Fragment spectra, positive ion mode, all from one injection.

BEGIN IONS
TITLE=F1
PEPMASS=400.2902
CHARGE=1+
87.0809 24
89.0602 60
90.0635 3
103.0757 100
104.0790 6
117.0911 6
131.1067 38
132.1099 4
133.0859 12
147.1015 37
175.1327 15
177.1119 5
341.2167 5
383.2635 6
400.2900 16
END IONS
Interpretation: Fragment formulas: 175.1327 C9H19O3+, 147.1015 C7H15O3+, 131.1067 C7H15O2+, 103.0757 C5H11O2+, 89.0602 C4H9O2+, 87.0809 C5H11O+. Ion C18H42NO8+, likely [M+NH4]+ of C18H38O8; structure open. Class: Organooxygen compounds. Retention time: 3.4 min.
Candidates for C18H38O8 [M+NH4]+, with the chance of each: 30% CCCOCCOCCOCCOCCOCCOCCOCCOC | 9% COCCOCCOCCOCCOCCOCCOCCOC(C)C | 61% other

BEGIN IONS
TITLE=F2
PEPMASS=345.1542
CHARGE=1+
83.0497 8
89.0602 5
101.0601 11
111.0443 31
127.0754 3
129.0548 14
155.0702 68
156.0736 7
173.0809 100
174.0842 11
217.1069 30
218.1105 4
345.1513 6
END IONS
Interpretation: Fragments: 217.1069 C10H17O5+, 173.0809 C8H13O4+, 129.0548 C6H9O3+, 111.0443 C6H7O2+. Ion formula C16H25O8+; adduct and structure open. Retention time: 3.1 min.

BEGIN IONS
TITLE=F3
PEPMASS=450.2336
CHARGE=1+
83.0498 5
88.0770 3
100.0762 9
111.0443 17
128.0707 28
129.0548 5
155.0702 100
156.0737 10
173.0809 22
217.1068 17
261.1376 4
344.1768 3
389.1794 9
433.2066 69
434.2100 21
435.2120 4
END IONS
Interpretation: Fragments: 433.2066 C20H33O10+, 173.0809 C8H13O4+, 111.0443 C6H7O2+. Ion formula C20H36NO10+; adduct and structure open. Class: Carboxylic acids and derivatives. Retention time: 3.0 min.

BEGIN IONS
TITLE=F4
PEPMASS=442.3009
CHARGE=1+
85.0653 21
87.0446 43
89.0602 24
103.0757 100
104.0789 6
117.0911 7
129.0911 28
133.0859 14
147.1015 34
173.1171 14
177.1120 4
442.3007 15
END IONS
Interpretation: Ion C20H44NO9+, likely [M+NH4]+ of C20H40O9; structure open. Class: Organooxygen compounds. Retention time: 3.3 min.
Candidates for C20H40O9 [M+NH4]+, with the chance of each: 44% C=CCOCCOCCOCCOCCOCCOCCOCCOCCOC | 4% COCCOCCOCCOCCOCCOCCOCCC(=O)OC(C)(C)C | 3% C=C(C)OCCOCCOCCOCCOCCOCCOCCOCCOC (in silico) | 49% other

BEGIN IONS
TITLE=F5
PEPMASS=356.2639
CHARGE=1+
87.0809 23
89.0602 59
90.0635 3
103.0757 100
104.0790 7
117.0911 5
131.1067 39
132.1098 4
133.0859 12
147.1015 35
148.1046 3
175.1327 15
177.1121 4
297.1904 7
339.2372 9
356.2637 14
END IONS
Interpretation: Peaks explained: 103.0757 C5H11O2+, 89.0602 C4H9O2+. Ion C16H38NO7+, likely [M+NH4]+ of C16H34O7; structure open. Class: Organooxygen compounds. Retention time: 3.3 min.
Candidates for C16H34O7 [M+NH4]+, with the chance of each: 26% CCCOCCOCCOCCOCCOCCOCCOC | 12% COCCOCCOCCOCCOCCOCCOC(C)C | 62% other

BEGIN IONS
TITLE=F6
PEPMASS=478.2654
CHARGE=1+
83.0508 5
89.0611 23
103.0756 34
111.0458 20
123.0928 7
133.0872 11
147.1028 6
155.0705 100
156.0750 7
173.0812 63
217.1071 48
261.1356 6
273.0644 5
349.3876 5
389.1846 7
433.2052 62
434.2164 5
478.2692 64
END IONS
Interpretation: Ion formula C22H40NO10+; adduct and structure open. This ion alone may not settle the call. Retention time: 3.3 min.

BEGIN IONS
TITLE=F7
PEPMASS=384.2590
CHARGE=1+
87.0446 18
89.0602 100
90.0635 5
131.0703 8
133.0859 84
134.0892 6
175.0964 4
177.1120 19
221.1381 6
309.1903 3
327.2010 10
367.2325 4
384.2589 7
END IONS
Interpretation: Peaks explained: 327.2010 C14H31O8+, 177.1120 C8H17O4+, 89.0602 C4H9O2+, 87.0446 C4H7O2+. Ion C17H38NO8+, likely [M+NH4]+ of C17H34O8; structure open. Class: Organooxygen compounds. Retention time: 3.0 min.
Candidates for C17H34O8 [M+NH4]+, with the chance of each: 20% C=C(C)OCCOCCOCCOCCOCCOCCOCCO | 15% CC1(C)OCCOCCOCCOCCOCCOCCOCCO1 (in silico) | 65% other

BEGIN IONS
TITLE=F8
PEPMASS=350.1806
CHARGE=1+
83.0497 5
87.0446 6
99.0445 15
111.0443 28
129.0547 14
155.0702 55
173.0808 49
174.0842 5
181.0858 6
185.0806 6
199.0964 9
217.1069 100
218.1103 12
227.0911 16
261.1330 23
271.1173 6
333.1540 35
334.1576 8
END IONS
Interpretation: Fragment formulas: 333.1540 C15H25O8+, 217.1069 C10H17O5+, 173.0808 C8H13O4+, 111.0443 C6H7O2+. Ion C15H28NO8+, likely [M+NH4]+ of C15H24O8; structure open. Retention time: 3.1 min.

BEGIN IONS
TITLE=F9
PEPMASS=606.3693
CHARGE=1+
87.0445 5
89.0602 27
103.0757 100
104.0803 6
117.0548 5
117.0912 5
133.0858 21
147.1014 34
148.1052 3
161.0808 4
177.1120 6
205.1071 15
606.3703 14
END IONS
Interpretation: Peaks explained: 147.1014 C7H15O3+, 103.0757 C5H11O2+. Ion C26H56NO14+, likely [M+NH4]+ of C26H52O14; structure open. Class: Carboxylic acids and derivatives. Retention time: 3.2 min.
Candidates for C26H52O14 [M+NH4]+, with the chance of each: 30% COCCOCCOCCOCCOCCOCCOCCOCCOCCOCCOCCOCCC(=O)O | 22% COCCOCCOCCOCCOCCOCCOCCOCCOCCOCCOCCOCC(=O)OC | 48% other

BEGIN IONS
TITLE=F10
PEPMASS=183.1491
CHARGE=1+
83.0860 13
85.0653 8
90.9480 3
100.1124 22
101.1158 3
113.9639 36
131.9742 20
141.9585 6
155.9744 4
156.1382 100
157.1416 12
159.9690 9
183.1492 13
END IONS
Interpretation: Main product ions: 156.1382 C9H18NO+, 100.1124 C6H14N+. Ion C10H19N2O+, likely [M+H]+ of C10H18N2O; structure open. Retention time: 3.0 min.

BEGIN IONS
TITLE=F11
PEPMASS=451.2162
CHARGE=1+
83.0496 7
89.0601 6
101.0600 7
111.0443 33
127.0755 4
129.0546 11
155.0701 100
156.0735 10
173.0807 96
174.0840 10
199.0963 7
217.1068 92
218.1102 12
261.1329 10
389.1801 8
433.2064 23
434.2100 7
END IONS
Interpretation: Main product ions: 433.2064 C20H33O10+, 261.1329 C12H21O6+, 217.1068 C10H17O5+, 173.0807 C8H13O4+, 129.0546 C6H9O3+, 111.0443 C6H7O2+. Ion C20H35O11+, likely [M+H]+ of C20H34O11; structure open. Class: Carboxylic acids and derivatives. Retention time: 3.3 min.
Candidates for C20H34O11 [M+H]+, with the chance of each: 8% O=C(O)CCCCC(=O)OCCOCCOC(=O)CCCCC(=O)OCCOCCO (in silico) | 6% O=C(CCCCC(=O)OCCOCCOC(=O)CCCCC(=O)OCCO)OCCO (in silico) | 86% other

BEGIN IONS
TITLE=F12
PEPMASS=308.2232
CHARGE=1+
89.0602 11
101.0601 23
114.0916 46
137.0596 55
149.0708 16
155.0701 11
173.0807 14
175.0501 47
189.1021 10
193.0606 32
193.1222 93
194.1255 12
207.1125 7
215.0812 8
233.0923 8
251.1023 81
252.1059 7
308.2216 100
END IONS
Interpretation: Main product ions: 193.1222 C12H17O2+, 137.0596 C8H9O2+, 114.0916 C6H12NO+, 101.0601 C5H9O2+. Ion C18H30NO3+, likely [M+H]+ of C18H29NO3; structure open. Retention time: 3.3 min.

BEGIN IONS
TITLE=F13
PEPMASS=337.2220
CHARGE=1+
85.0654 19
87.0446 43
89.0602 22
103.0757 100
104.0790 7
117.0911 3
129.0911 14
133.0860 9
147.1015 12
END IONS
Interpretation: Fragments: 147.1015 C7H15O3+, 129.0911 C7H13O2+, 103.0757 C5H11O2+, 89.0602 C4H9O2+, 87.0446 C4H7O2+, 85.0654 C5H9O+. Ion C16H33O7+, likely [M+H]+ of C16H32O7; structure open. Class: Organooxygen compounds. Retention time: 3.1 min.
Candidates for C16H32O7 [M+H]+, with the chance of each: 45% C=CCOCCOCCOCCOCCOCCOCCOC | 55% other

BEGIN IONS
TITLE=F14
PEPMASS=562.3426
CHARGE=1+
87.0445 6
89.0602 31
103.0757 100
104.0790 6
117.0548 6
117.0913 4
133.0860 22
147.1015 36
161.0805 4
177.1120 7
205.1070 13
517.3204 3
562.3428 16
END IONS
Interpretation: Main product ions: 147.1015 C7H15O3+, 103.0757 C5H11O2+, 89.0602 C4H9O2+. Ion C24H52NO13+, likely [M+NH4]+ of C24H48O13; structure open. Class: Carboxylic acids and derivatives. Retention time: 3.1 min.
Candidates for C24H48O13 [M+NH4]+, with the chance of each: 16% COCCOCCOCCOCCOCCOCCOCCOCCOCCOCCOCCC(=O)O | 15% COCCOCCOCCOCCOCCOCCOCCOCCOCCOCCOCC(=O)OC | 13% COCCOCCOCCOCCOCCOCCOCCOCCOCCOCCOCCOC=O (in silico) | 56% other

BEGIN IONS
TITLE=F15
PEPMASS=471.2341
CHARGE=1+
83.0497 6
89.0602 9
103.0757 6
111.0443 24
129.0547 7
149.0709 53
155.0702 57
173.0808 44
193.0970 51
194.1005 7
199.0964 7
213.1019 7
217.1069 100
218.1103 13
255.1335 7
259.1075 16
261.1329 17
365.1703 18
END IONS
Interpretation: Fragment formulas: 217.1069 C10H17O5+, 149.0709 C8H9N2O+. Ion C22H35N2O9+, likely [M+H]+ of C22H34N2O9; structure open. Retention time: 3.0 min.

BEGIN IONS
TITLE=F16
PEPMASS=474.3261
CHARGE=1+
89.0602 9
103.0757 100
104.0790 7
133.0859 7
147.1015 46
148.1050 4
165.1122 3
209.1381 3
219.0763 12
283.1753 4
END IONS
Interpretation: Main product ions: 147.1015 C7H15O3+, 103.0757 C5H11O2+, 89.0602 C4H9O2+. Ion C21H48NO10+, likely [M+NH4]+ of C21H44O10; structure open. Class: Organooxygen compounds. Retention time: 3.4 min.

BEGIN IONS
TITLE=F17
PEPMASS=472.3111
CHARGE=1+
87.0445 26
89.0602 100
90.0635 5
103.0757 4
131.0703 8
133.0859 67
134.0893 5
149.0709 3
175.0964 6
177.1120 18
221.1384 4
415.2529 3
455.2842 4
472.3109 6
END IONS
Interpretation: Ion C21H46NO10+, likely [M+NH4]+ of C21H42O10; structure open. Class: Organooxygen compounds. Retention time: 3.2 min.
Candidates for C21H42O10 [M+NH4]+, with the chance of each: 8% C=C(C)OCCOCCOCCOCCOCCOCCOCCOCCOCCO (in silico) | 4% CC1(C)OCCOCCOCCOCCOCCOCCOCCOCCOCCO1 (in silico) | 88% other

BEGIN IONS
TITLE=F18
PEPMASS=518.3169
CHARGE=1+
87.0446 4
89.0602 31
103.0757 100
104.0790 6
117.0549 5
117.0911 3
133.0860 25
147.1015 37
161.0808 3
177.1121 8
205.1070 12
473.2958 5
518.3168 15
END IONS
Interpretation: Main product ions: 473.2958 C21H45O11+, 205.1070 C9H17O5+, 177.1121 C8H17O4+, 147.1015 C7H15O3+, 103.0757 C5H11O2+, 89.0602 C4H9O2+. Ion C22H48NO12+, likely [M+NH4]+ of C22H44O12; structure open. Class: Carboxylic acids and derivatives. Retention time: 3.0 min.
Candidates for C22H44O12 [M+NH4]+, with the chance of each: 22% COCCOCCOCCOCCOCCOCCOCCOCCOCCOCCC(=O)O | 12% COCCOCCOCCOCCOCCOCCOCCOCCOCCOCCOC=O (in silico) | 5% COCCOCCOCCOCCOCCOCCOCCOCCOCCOCC(=O)OC | 61% other

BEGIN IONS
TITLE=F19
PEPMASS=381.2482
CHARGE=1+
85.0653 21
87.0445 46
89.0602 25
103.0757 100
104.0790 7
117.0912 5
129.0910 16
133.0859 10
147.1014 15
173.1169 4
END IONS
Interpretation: Fragments: 103.0757 C5H11O2+, 89.0602 C4H9O2+, 87.0445 C4H7O2+. Ion C18H37O8+, likely [M+H]+ of C18H36O8; structure open. Class: Organooxygen compounds. Retention time: 3.2 min.
Candidates for C18H36O8 [M+H]+, with the chance of each: 43% C=CCOCCOCCOCCOCCOCCOCCOCCOC | 3% C=C(C)OCCOCCOCCOCCOCCOCCOCCOC (in silico) | 54% other

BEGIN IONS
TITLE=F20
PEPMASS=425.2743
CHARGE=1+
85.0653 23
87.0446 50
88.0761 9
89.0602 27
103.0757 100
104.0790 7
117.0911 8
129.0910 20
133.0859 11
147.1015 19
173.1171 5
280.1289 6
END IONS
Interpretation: Fragments: 147.1015 C7H15O3+, 129.0910 C7H13O2+, 103.0757 C5H11O2+, 89.0602 C4H9O2+, 87.0446 C4H7O2+, 85.0653 C5H9O+. Ion C20H41O9+, likely [M+H]+ of C20H40O9; structure open. Class: Organooxygen compounds. Retention time: 3.4 min.
Candidates for C20H40O9 [M+H]+, with the chance of each: 47% C=CCOCCOCCOCCOCCOCCOCCOCCOCCOC | 3% C=C(C)OCCOCCOCCOCCOCCOCCOCCOCCOC (in silico) | 50% other

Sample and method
Organism: Homo sapiens
Mass spectrometer: Q Exactive
Study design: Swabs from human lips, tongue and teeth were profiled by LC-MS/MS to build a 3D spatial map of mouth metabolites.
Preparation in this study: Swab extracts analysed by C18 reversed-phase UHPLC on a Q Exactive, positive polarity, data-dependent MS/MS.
Material: mouth swab
Method: C18 RP-UHPLC, Q Exactive, positive mode
Study: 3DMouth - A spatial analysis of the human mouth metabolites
Keywords: Human, Swab, Mouth, Teeth
